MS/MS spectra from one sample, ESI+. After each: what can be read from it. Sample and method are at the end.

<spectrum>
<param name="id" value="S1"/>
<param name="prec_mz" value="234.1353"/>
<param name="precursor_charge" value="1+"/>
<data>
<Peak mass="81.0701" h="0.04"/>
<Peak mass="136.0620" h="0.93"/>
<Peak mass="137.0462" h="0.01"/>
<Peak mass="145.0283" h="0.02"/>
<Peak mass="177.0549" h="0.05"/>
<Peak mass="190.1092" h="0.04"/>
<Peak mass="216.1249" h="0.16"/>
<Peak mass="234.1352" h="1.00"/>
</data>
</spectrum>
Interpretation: The ion is C11H16N5O+. Class: Imidazopyrimidines. Estimated probability 0.99. Observed at 460 s.
Peak assignments: 81.0701 = C6H9+ | 136.0620 = C5H6N5+ loss of C6H10O | 190.1092 = C9H12N5+ loss of C2H4O | 216.1249 = C11H14N5+ loss of H2O | 234.1352 = C11H16N5O+ (precursor)

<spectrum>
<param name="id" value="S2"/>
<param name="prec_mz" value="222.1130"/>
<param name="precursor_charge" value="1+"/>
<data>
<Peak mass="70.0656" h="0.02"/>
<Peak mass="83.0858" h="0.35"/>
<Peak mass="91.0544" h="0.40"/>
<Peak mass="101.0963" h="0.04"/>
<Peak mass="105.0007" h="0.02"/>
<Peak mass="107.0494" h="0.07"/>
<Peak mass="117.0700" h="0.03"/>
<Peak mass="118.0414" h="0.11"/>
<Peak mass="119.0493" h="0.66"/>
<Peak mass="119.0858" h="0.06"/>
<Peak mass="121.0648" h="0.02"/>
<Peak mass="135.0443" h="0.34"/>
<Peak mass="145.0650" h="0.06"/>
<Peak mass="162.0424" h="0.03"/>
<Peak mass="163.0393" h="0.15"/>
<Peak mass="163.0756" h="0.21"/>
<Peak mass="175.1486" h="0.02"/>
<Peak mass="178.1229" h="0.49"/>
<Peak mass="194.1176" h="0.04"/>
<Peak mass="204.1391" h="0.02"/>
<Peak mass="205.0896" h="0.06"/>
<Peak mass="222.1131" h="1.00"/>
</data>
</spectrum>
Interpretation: The ion is C12H16NO3+. Estimated probability 1.00. Observed at 463 s.
Peak assignments: 83.0858 = C6H11+ | 91.0544 = C7H7+ | 101.0963 = C6H13O+ | 107.0494 = C7H7O+ | 118.0414 = C8H6O+• | 119.0493 = C8H7O+ | 119.0858 = C9H11+ | 135.0443 = C8H7O2+ loss of C4H9NO | 145.0650 = C10H9O+ loss of C2H7NO2 | 163.0393 = C9H7O3+ loss of C3H9N | 163.0756 = C10H11O2+ loss of C2H5NO | 178.1229 = C11H16NO+ loss of CO2 | 194.1176 = C11H16NO2+ loss of CO | 222.1131 = C12H16NO3+ (precursor)

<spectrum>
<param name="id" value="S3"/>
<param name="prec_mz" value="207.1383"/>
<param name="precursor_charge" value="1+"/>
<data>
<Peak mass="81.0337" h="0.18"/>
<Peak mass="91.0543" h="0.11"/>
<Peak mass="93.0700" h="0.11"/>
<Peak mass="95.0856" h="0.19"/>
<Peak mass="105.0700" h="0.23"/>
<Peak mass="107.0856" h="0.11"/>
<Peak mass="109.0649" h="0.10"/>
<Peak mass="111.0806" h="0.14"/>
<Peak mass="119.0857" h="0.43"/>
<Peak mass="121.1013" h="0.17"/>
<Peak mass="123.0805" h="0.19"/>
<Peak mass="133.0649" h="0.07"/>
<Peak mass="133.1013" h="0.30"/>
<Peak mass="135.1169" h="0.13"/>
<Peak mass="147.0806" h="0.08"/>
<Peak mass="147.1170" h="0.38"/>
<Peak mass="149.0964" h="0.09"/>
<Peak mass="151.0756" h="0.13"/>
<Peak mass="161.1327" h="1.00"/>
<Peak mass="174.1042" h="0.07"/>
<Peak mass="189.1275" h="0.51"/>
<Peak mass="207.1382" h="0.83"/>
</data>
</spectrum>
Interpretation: The ion is C13H19O2+. Estimated probability 1.00. Observed at 470 s.
Peak assignments: 81.0337 = C5H5O+ | 91.0543 = C7H7+ | 93.0700 = C7H9+ | 95.0856 = C7H11+ | 105.0700 = C8H9+ | 107.0856 = C8H11+ | 109.0649 = C7H9O+ loss of C6H10O | 111.0806 = C7H11O+ loss of C6H8O | 119.0857 = C9H11+ loss of C4H8O2 | 123.0805 = C8H11O+ loss of C5H8O | 133.0649 = C9H9O+ loss of C4H10O | 135.1169 = C10H15+ loss of C3H4O2 | 147.0806 = C10H11O+ loss of C3H8O | 147.1170 = C11H15+ loss of C2H4O2 | 149.0964 = C10H13O+ loss of C3H6O | 151.0756 = C9H11O2+ loss of C4H8 | 161.1327 = C12H17+ loss of CH2O2 | 189.1275 = C13H17O+ loss of H2O | 207.1382 = C13H19O2+ (precursor)

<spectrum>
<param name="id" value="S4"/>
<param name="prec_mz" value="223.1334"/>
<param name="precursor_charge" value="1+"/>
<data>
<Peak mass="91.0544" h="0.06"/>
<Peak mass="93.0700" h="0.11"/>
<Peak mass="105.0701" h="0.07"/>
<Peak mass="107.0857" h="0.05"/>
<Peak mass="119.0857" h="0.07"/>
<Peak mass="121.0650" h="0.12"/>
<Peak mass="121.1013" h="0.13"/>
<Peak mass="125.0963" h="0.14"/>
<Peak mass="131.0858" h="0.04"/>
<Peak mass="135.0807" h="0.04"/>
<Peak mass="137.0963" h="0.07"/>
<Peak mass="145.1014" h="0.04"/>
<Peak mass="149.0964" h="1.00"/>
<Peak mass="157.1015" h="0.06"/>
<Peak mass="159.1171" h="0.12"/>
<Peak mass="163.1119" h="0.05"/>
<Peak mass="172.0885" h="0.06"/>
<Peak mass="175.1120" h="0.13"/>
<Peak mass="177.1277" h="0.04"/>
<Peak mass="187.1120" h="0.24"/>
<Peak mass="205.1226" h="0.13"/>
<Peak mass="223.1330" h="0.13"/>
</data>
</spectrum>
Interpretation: Ion C13H19O3+, likely [M+H]+ of C13H18O3; structure open. Estimated probability 0.87. Observed at 488 s.
Peak assignments: 91.0544 = C7H7+ | 93.0700 = C7H9+ | 105.0701 = C8H9+ | 107.0857 = C8H11+ | 119.0857 = C9H11+ | 121.0650 = C8H9O+ | 125.0963 = C8H13O+ loss of C5H6O2 | 131.0858 = C10H11+ loss of C3H8O3 | 135.0807 = C9H11O+ loss of C4H8O2 | 137.0963 = C9H13O+ loss of C4H6O2 | 145.1014 = C11H13+ loss of C2H6O3 | 149.0964 = C10H13O+ loss of C3H6O2 | 157.1015 = C12H13+ loss of CH6O3 | 159.1171 = C12H15+ loss of CH2O2 + H2O | 163.1119 = C11H15O+ loss of C2H4O2 | 175.1120 = C12H15O+ loss of CH4O2 | 177.1277 = C12H17O+ loss of CH2O2 | 187.1120 = C13H15O+ loss of 2 H2O | 205.1226 = C13H17O2+ loss of H2O | 223.1330 = C13H19O3+ (precursor)

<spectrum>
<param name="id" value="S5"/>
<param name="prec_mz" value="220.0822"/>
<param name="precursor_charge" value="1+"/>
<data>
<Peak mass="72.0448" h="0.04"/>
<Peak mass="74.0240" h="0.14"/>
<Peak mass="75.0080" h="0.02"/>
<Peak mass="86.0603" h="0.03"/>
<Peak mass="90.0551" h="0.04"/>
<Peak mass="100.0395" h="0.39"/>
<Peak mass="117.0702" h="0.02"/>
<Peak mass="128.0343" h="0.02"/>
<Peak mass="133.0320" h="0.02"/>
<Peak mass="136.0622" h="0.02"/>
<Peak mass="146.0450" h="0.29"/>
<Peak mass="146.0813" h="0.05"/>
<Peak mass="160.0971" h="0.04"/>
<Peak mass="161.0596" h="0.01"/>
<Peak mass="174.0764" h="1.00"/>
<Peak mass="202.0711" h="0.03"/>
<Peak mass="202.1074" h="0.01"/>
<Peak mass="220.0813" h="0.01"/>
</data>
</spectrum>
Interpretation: Ion C8H14NO6+, likely [M+H]+ of C8H13NO6; structure open. Estimated probability 0.98. Observed at 465 s.
Peak assignments: 74.0240 = C2H4NO2+ | 90.0551 = C3H8NO2+ | 100.0395 = C4H6NO2+ | 146.0450 = C5H8NO4+ loss of C3H6O2 | 146.0813 = C6H12NO3+ loss of C2H2O3 | 174.0764 = C7H12NO4+ loss of CH2O2 | 220.0813 = C8H14NO6+ (precursor)

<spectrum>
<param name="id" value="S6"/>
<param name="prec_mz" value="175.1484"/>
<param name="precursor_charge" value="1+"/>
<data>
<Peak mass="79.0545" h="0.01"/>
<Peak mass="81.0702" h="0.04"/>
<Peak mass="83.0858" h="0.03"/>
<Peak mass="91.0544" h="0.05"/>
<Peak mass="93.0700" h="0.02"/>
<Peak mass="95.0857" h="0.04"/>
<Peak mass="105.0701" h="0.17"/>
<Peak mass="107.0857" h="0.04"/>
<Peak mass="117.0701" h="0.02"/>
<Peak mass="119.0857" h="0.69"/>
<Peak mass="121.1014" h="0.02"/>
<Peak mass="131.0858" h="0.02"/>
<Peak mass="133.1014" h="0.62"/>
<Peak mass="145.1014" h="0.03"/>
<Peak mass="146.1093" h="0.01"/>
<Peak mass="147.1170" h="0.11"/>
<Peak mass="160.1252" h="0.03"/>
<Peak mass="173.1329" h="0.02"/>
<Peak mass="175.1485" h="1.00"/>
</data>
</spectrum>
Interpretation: The ion is C13H19+. Estimated probability 1.00. Observed at 487 s.
Peak assignments: 81.0702 = C6H9+ loss of C7H10 | 83.0858 = C6H11+ loss of C7H8 | 91.0544 = C7H7+ loss of C6H12 | 95.0857 = C7H11+ loss of C6H8 | 105.0701 = C8H9+ loss of C5H10 | 107.0857 = C8H11+ loss of C5H8 | 119.0857 = C9H11+ loss of C4H8 | 145.1014 = C11H13+ loss of C2H6 | 147.1170 = C11H15+ loss of C2H4 | 175.1485 = C13H19+ (precursor)

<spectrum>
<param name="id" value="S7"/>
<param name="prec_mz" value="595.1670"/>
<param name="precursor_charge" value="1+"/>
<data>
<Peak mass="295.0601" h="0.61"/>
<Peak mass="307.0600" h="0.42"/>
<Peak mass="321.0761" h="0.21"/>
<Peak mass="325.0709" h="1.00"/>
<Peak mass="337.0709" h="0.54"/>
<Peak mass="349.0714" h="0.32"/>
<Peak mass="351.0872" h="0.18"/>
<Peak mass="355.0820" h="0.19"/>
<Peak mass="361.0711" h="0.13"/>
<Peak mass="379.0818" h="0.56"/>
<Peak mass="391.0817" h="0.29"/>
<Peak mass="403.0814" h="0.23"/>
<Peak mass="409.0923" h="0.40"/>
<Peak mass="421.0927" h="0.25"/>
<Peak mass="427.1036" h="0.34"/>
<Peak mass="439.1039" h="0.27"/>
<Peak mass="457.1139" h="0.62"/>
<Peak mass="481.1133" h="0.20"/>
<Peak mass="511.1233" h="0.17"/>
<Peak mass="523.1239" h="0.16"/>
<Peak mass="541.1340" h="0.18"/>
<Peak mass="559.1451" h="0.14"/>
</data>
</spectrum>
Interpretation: Level 2: Vicenin 2 | C27H30O15 | [M+H]+ | O=c1cc(-c2ccc(O)cc2)oc2c(C3OC(CO)C(O)C(O)C3O)c(O)c(C3OC(CO)C(O)C(O)C3O)c(O)c12 Alternative with the same formula: 5,7-dihydroxy-3-(4-hydroxyphenyl)-6,8-bis[3,4,5-trihydroxy-6-(hydroxymethyl)oxan-2-yl]chromen-4-one (O=c1c(-c2ccc(O)cc2)coc2c(C3OC(CO)C(O)C(O)C3O)c(O)c(C3OC(CO)C(O)C(O)C3O)c(O)c12). Observed at 487 s.
Peak assignments: 295.0601 = C17H11O5+ | 307.0600 = C18H11O5+ | 321.0761 = C19H13O5+ | 325.0709 = C18H13O6+ | 337.0709 = C19H13O6+ | 351.0872 = C20H15O6+ | 355.0820 = C19H15O7+ | 427.1036 = C22H19O9+ | 457.1139 = C23H21O10+ | 481.1133 = C25H21O10+ | 511.1233 = C26H23O11+ loss of CH8O4 | 523.1239 = C27H23O11+ loss of H8O4 | 541.1340 = C27H25O12+ loss of 3 H2O | 559.1451 = C27H27O13+ loss of 2 H2O

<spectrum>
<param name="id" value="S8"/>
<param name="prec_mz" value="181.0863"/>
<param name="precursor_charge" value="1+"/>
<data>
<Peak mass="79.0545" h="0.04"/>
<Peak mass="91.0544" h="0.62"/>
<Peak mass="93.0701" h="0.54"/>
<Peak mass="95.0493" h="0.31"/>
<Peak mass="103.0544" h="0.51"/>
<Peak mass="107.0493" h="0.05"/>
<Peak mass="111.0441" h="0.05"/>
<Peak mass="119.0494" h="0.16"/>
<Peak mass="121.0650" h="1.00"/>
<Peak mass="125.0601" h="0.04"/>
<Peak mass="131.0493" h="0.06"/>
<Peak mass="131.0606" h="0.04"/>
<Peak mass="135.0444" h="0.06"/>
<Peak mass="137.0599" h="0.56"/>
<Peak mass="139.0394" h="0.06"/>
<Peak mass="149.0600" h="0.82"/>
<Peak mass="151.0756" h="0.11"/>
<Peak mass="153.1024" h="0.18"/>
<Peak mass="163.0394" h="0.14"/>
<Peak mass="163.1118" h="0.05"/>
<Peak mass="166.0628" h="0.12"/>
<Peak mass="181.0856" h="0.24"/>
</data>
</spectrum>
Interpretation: The ion is C10H13O3+. Estimated probability 1.00. Observed at 464 s.
Peak assignments: 79.0545 = C6H7+ | 91.0544 = C7H7+ loss of C3H6O3 | 93.0701 = C7H9+ loss of C3H4O3 | 95.0493 = C6H7O+ loss of C4H6O2 | 103.0544 = C8H7+ loss of C2H6O3 | 107.0493 = C7H7O+ loss of C3H6O2 | 111.0441 = C6H7O2+ loss of C4H6O | 119.0494 = C8H7O+ loss of C2H6O2 | 121.0650 = C8H9O+ loss of C2H4O2 | 131.0493 = C9H7O+ loss of CH6O2 | 135.0444 = C8H7O2+ loss of C2H6O | 137.0599 = C8H9O2+ loss of C2H4O | 139.0394 = C7H7O3+ loss of C3H6 | 149.0600 = C9H9O2+ loss of CH4O | 151.0756 = C9H11O2+ loss of CH2O | 166.0628 = C9H10O3+• | 181.0856 = C10H13O3+ (precursor)

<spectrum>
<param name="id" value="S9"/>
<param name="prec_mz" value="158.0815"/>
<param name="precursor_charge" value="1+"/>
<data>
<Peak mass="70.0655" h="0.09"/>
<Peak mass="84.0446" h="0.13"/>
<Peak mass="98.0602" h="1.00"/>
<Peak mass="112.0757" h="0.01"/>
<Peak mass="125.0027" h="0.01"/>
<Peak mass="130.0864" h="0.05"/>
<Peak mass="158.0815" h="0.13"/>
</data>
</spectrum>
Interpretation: The ion is C7H12NO3+. Estimated probability 0.99. Observed at 469 s.
Peak assignments: 70.0655 = C4H8N+ loss of C3H4O3 | 84.0446 = C4H6NO+ loss of C3H6O2 | 98.0602 = C5H8NO+ loss of C2H4O2 | 130.0864 = C6H12NO2+ loss of CO | 158.0815 = C7H12NO3+ (precursor)

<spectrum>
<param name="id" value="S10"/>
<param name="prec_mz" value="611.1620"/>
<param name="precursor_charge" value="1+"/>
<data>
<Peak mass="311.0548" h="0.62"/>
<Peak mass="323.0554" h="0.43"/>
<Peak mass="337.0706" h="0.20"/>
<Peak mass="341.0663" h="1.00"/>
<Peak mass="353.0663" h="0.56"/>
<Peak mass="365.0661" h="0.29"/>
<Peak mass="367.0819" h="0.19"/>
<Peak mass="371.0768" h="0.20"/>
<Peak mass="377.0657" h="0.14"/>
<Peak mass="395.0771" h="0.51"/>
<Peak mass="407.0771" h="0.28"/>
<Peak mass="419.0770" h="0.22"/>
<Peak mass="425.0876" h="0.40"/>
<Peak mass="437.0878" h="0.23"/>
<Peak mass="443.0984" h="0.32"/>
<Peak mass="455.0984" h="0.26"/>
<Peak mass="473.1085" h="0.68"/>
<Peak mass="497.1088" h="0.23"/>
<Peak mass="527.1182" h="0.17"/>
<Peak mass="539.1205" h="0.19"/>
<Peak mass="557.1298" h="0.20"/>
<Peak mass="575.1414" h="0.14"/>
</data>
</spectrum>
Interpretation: Tentative: Luteolin 6-C-glucoside 8-C-arabinoside (C27H30O16, [M+H]+), O=c1cc(-c2ccc(O)c(O)c2)oc2c(C3OC(CO)C(O)C(O)C3O)c(O)c(C3OC(CO)C(O)C(O)C3O)c(O)c12, or a close isomer. Observed at 479 s.
Peak assignments: 311.0548 = C17H11O6+ | 323.0554 = C18H11O6+ | 341.0663 = C18H13O7+ | 353.0663 = C19H13O7+ | 367.0819 = C20H15O7+ | 371.0768 = C19H15O8+ | 443.0984 = C22H19O10+ | 473.1085 = C23H21O11+ | 497.1088 = C25H21O11+ | 527.1182 = C26H23O12+ loss of CH8O4 | 539.1205 = C27H23O12+ loss of H8O4

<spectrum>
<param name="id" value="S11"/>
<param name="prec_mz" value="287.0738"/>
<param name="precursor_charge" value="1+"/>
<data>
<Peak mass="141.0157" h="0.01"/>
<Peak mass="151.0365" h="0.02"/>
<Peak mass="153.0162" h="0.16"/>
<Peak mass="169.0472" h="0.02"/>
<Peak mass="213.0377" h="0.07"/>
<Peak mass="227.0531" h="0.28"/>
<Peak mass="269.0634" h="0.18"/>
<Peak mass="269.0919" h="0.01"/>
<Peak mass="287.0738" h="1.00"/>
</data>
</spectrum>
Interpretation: Ion C10H16NaO8+, likely [M+Na]+ of C10H16O8; structure open. Estimated probability 0.99. Observed at 457 s.
Peak assignments: 151.0365 = C6H8NaO3+ | 153.0162 = C5H6NaO4+ | 169.0472 = C6H10NaO4+ | 213.0377 = C7H10NaO6+ loss of C3H6O2 | 227.0531 = C8H12NaO6+ loss of C2H4O2 | 269.0634 = C10H14NaO7+ loss of H2O | 287.0738 = C10H16NaO8+ (precursor)

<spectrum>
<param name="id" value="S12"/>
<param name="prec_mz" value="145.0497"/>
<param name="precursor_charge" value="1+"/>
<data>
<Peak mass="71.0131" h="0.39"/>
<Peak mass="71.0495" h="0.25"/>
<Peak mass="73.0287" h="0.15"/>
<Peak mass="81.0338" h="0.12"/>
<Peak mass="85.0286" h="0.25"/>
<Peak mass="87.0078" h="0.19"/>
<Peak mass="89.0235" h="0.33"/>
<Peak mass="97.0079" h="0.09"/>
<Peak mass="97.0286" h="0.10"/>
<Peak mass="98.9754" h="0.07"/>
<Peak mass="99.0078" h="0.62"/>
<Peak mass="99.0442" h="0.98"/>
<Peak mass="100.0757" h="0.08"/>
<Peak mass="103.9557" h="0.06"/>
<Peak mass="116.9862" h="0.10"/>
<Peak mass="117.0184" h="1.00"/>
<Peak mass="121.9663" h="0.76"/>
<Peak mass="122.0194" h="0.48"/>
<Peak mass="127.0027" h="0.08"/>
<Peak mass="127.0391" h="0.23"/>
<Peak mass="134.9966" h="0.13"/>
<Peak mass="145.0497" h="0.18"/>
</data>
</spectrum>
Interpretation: The ion is C6H9O4+. Estimated probability 0.99. Observed at 458 s.
Peak assignments: 71.0131 = C3H3O2+ loss of C3H6O2 | 71.0495 = C4H7O+ loss of C2H2O3 | 73.0287 = C3H5O2+ loss of C3H4O2 | 81.0338 = C5H5O+ loss of CH2O2 + H2O | 85.0286 = C4H5O2+ loss of C2H4O2 | 87.0078 = C3H3O3+ loss of C3H6O | 89.0235 = C3H5O3+ loss of C3H4O | 97.0286 = C5H5O2+ loss of CH4O2 | 99.0078 = C4H3O3+ loss of C2H6O | 99.0442 = C5H7O2+ loss of CH2O2 | 117.0184 = C4H5O4+ loss of C2H4 | 127.0391 = C6H7O3+ loss of H2O | 145.0497 = C6H9O4+ (precursor)

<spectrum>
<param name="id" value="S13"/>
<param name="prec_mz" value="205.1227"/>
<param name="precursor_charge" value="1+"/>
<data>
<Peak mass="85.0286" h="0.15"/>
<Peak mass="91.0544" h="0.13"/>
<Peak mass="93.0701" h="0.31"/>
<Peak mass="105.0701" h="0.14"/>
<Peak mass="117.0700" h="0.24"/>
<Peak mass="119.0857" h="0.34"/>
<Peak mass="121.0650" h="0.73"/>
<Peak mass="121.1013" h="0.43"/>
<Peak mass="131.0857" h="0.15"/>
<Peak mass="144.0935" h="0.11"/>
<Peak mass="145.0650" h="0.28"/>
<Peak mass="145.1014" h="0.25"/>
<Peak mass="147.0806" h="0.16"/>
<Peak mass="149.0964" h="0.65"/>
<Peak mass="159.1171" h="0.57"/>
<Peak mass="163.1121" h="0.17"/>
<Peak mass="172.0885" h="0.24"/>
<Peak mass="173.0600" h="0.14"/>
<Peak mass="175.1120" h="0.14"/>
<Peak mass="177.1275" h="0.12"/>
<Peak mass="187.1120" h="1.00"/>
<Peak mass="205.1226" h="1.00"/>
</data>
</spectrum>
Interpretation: The ion is C13H17O2+. Possibly formed in the source. Estimated probability 1.00. Observed at 489 s.
Peak assignments: 85.0286 = C4H5O2+ | 91.0544 = C7H7+ | 93.0701 = C7H9+ | 105.0701 = C8H9+ | 117.0700 = C9H9+ loss of C4H8O2 | 119.0857 = C9H11+ loss of C4H6O2 | 121.0650 = C8H9O+ loss of C5H8O | 131.0857 = C10H11+ loss of C3H6O2 | 144.0935 = C11H12+• | 145.0650 = C10H9O+ loss of C3H8O | 145.1014 = C11H13+ loss of C2H4O2 | 147.0806 = C10H11O+ loss of C3H6O | 149.0964 = C10H13O+ loss of C3H4O | 159.1171 = C12H15+ loss of CH2O2 | 163.1121 = C11H15O+ loss of C2H2O | 172.0885 = C12H12O+• | 175.1120 = C12H15O+ loss of CH2O | 177.1275 = C12H17O+ loss of CO | 187.1120 = C13H15O+ loss of H2O | 205.1226 = C13H17O2+ (precursor)

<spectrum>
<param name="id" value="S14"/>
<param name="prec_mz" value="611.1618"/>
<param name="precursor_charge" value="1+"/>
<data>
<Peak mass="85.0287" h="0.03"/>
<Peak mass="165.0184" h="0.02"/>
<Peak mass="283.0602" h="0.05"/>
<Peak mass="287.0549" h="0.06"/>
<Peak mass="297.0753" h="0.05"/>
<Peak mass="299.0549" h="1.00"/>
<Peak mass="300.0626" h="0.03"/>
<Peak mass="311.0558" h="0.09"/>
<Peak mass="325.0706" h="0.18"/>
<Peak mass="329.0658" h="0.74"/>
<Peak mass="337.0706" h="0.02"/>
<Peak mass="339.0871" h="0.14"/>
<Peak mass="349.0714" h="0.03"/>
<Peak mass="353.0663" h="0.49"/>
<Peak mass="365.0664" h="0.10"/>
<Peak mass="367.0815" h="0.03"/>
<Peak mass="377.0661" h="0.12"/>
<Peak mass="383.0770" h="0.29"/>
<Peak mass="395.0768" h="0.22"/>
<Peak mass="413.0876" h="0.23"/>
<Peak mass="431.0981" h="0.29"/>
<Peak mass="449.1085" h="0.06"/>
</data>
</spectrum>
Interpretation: The ion is C27H31O16+. Class: Flavonoids. Estimated probability 1.00. Observed at 488 s.
Peak assignments: 283.0602 = C16H11O5+ | 287.0549 = C15H11O6+ | 297.0753 = C17H13O5+ | 299.0549 = C16H11O6+ | 311.0558 = C17H11O6+ | 325.0706 = C18H13O6+ | 329.0658 = C17H13O7+ | 339.0871 = C19H15O6+ | 353.0663 = C19H13O7+ | 383.0770 = C20H15O8+ | 413.0876 = C21H17O9+ | 431.0981 = C21H19O10+ | 449.1085 = C21H21O11+

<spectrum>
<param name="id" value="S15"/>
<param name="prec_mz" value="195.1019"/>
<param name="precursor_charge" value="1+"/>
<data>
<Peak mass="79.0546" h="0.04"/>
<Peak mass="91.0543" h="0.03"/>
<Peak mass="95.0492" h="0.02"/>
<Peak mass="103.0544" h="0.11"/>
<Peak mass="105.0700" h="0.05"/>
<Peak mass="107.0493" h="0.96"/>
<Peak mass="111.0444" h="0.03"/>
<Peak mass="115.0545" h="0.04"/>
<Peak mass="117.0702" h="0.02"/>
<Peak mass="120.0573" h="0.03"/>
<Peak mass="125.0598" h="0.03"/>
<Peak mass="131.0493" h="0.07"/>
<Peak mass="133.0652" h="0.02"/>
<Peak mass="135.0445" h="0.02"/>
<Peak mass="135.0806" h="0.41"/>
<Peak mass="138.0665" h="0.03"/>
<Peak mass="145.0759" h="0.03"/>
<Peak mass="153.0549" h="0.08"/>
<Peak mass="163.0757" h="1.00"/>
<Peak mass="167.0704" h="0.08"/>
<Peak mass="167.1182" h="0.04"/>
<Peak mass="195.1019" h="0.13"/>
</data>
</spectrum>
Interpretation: The ion is C11H15O3+. Estimated probability 1.00. Observed at 457 s.
Peak assignments: 103.0544 = C8H7+ loss of C3H8O3 | 105.0700 = C8H9+ loss of C3H6O3 | 107.0493 = C7H7O+ loss of C4H8O2 | 115.0545 = C9H7+ loss of C2H8O3 | 131.0493 = C9H7O+ loss of C2H8O2 | 135.0806 = C9H11O+ loss of C2H4O2 | 153.0549 = C8H9O3+ loss of C3H6 | 163.0757 = C10H11O2+ loss of CH4O | 167.0704 = C9H11O3+ loss of C2H4 | 195.1019 = C11H15O3+ (precursor)

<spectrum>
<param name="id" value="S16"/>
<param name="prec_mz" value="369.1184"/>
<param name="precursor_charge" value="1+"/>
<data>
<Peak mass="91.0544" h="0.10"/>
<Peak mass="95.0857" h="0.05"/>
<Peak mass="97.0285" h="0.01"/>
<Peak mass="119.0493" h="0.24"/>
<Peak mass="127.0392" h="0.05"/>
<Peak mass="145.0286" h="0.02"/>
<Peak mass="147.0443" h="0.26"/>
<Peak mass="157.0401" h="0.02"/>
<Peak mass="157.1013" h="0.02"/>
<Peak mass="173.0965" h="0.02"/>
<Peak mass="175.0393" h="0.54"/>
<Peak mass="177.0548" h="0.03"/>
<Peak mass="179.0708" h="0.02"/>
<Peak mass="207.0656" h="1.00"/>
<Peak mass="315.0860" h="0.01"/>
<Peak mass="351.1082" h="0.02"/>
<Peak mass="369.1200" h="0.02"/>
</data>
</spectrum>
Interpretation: The ion is C17H21O9+. Estimated probability 1.00. Observed at 484 s.
Peak assignments: 91.0544 = C7H7+ | 95.0857 = C7H11+ | 119.0493 = C8H7O+ | 127.0392 = C6H7O3+ | 147.0443 = C9H7O2+ | 175.0393 = C10H7O3+ | 207.0656 = C11H11O4+ | 369.1200 = C17H21O9+ (precursor)

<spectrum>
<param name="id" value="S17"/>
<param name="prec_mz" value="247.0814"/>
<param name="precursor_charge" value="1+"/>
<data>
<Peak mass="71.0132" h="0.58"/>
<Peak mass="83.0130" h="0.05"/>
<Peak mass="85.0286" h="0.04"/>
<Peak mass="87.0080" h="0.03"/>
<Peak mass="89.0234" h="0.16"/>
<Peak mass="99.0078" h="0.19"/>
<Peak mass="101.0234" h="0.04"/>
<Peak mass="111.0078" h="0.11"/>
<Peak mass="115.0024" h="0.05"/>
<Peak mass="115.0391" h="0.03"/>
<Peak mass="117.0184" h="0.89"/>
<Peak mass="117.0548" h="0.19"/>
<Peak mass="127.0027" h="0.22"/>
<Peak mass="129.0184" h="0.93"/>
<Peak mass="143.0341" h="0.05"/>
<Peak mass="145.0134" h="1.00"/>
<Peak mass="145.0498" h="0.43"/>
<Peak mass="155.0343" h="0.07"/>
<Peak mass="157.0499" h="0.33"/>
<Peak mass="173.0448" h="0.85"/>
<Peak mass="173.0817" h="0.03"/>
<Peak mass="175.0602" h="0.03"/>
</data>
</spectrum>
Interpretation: The ion is C10H15O7+. Estimated probability 0.98. Observed at 456 s.
Peak assignments: 71.0132 = C3H3O2+ | 83.0130 = C4H3O2+ | 85.0286 = C4H5O2+ | 89.0234 = C3H5O3+ | 99.0078 = C4H3O3+ | 111.0078 = C5H3O3+ | 115.0024 = C4H3O4+ | 117.0184 = C4H5O4+ | 117.0548 = C5H9O3+ | 127.0027 = C5H3O4+ | 129.0184 = C5H5O4+ | 143.0341 = C6H7O4+ | 145.0134 = C5H5O5+ | 145.0498 = C6H9O4+ | 155.0343 = C7H7O4+ loss of C3H8O3 | 157.0499 = C7H9O4+ loss of C3H6O3 | 173.0448 = C7H9O5+ loss of C3H6O2

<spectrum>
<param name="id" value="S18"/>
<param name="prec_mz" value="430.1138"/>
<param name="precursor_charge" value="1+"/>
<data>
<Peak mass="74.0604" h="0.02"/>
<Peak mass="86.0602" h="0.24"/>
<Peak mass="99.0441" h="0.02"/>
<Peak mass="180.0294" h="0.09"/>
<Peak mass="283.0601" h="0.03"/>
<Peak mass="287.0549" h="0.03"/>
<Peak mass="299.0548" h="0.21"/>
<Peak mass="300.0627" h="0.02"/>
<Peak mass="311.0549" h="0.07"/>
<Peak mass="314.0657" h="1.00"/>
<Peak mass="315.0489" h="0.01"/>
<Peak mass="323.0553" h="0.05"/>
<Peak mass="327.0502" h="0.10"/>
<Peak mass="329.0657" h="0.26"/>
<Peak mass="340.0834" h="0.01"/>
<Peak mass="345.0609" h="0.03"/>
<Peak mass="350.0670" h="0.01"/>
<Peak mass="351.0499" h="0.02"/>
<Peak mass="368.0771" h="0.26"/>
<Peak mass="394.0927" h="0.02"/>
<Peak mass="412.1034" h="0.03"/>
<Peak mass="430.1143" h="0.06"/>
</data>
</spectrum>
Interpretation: Tentative composition C21H20NO9+. Estimated probability 0.79. Observed at 473 s.
Peak assignments: 86.0602 = C4H8NO+ | 180.0294 = C8H6NO4+ | 299.0548 = C16H11O6+ | 311.0549 = C17H11O6+ | 314.0657 = C16H12NO6+ | 323.0553 = C18H11O6+ | 327.0502 = C17H11O7+ | 329.0657 = C17H13O7+ | 368.0771 = C19H14NO7+ loss of C2H6O2 | 430.1143 = C21H20NO9+ (precursor)

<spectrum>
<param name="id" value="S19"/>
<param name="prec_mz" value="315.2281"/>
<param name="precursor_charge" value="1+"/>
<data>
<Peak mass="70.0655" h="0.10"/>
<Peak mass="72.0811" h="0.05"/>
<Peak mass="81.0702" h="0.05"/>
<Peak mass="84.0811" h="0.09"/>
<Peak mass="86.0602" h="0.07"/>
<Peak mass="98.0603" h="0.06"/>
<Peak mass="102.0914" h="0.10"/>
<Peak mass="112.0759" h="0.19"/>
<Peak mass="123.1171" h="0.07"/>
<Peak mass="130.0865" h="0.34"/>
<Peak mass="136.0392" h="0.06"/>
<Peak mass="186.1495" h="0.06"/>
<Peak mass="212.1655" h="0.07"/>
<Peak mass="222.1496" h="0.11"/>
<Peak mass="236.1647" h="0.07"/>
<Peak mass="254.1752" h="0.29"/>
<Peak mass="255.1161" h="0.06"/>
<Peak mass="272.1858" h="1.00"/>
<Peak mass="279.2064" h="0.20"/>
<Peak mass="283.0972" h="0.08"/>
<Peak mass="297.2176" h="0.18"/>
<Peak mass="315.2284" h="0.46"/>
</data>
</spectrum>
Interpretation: The ion is C16H31N2O4+. Estimated probability 0.94. Observed at 464 s.
Peak assignments: 70.0655 = C4H8N+ | 72.0811 = C4H10N+ | 81.0702 = C6H9+ | 84.0811 = C5H10N+ | 86.0602 = C4H8NO+ | 98.0603 = C5H8NO+ | 102.0914 = C5H12NO+ | 112.0759 = C6H10NO+ | 123.1171 = C9H15+ | 130.0865 = C6H12NO2+ | 136.0392 = C7H6NO2+ | 186.1495 = C10H20NO2+ | 212.1655 = C12H22NO2+ | 222.1496 = C13H20NO2+ loss of C3H11NO2 | 236.1647 = C14H22NO2+ loss of C2H9NO2 | 254.1752 = C14H24NO3+ loss of C2H7NO | 272.1858 = C14H26NO4+ loss of C2H5N | 279.2064 = C16H27N2O2+ loss of 2 H2O | 297.2176 = C16H29N2O3+ loss of H2O | 315.2284 = C16H31N2O4+ (precursor)

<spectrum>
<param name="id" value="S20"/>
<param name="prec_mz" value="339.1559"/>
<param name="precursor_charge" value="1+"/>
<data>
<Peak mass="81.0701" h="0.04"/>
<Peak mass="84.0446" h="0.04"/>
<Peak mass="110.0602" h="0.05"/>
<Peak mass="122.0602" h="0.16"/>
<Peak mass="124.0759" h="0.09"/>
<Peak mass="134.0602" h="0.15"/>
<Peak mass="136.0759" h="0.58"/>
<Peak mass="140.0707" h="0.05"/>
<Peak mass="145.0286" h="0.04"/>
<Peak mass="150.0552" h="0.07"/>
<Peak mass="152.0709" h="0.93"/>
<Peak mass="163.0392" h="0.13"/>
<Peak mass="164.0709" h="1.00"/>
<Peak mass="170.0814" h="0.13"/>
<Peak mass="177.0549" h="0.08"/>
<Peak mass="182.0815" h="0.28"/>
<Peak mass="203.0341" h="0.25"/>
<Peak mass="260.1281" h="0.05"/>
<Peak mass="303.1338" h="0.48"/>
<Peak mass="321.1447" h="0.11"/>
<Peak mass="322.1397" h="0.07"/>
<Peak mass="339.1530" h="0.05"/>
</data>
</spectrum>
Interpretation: The ion is C16H23N2O6+. Estimated probability 0.93. Observed at 466 s.
Peak assignments: 81.0701 = C6H9+ | 110.0602 = C6H8NO+ | 122.0602 = C7H8NO+ | 124.0759 = C7H10NO+ | 134.0602 = C8H8NO+ | 136.0759 = C8H10NO+ | 140.0707 = C7H10NO2+ | 145.0286 = C9H5O2+ | 150.0552 = C8H8NO2+ | 152.0709 = C8H10NO2+ | 163.0392 = C9H7O3+ | 164.0709 = C9H10NO2+ | 170.0814 = C8H12NO3+ | 177.0549 = C10H9O3+ | 182.0815 = C9H12NO3+ | 260.1281 = C15H18NO3+ loss of CH5NO3 | 303.1338 = C16H19N2O4+ loss of 2 H2O | 321.1447 = C16H21N2O5+ loss of H2O | 339.1530 = C16H23N2O6+ (precursor)

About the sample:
Source given for the study: Solanum lycopersicum
MS platform: Q Exactive
Extract: methanol-water (1:1)
Method: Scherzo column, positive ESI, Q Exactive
Material: soil
Dataset: Tomato Endophyte Positive Mode
Tags: Tomato, Endophyte
